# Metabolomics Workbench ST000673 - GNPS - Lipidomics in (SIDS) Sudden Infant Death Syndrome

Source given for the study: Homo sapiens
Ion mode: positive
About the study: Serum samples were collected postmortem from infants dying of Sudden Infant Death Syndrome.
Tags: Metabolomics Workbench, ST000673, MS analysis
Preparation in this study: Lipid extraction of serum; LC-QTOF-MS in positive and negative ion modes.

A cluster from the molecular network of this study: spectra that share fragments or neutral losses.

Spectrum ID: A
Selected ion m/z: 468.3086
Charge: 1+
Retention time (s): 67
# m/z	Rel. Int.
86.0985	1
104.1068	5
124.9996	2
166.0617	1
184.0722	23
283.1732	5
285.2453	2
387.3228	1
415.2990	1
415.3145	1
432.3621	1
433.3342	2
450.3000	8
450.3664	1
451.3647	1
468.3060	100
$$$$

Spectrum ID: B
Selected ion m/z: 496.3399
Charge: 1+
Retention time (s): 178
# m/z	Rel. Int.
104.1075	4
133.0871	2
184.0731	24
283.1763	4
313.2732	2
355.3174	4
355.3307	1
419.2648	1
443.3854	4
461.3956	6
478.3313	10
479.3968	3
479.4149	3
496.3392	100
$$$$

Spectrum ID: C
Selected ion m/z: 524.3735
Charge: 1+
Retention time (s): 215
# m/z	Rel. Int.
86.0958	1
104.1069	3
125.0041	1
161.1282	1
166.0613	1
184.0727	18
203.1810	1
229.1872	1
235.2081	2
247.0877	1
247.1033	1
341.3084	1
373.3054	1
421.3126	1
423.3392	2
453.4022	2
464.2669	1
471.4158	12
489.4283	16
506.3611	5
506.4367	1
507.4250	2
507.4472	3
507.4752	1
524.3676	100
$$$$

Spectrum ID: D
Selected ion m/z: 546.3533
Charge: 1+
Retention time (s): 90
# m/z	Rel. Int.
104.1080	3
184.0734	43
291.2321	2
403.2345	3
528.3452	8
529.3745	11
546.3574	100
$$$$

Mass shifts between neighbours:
A to B: +28.0313, +C2H4
A to D: +78.0446, +C6H6
B to C: +28.0336, +C2H4

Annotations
A: Level 3: LPC 14:0 | C22H46NO7P | [M+H]+. The spectrum gives chain length, not branching or attachment site.
B: Composition C24H51NO7P+; not identified further. Class: Glycerophospholipids.
D: lysophosphatidylcholine; LPC 20:3; C28H52NO7P; [M+H]+.
C: Level 3: LPC 18:0 | C26H54NO7P | [M+H]+. Branching and the place of the chain on the backbone are not determined.
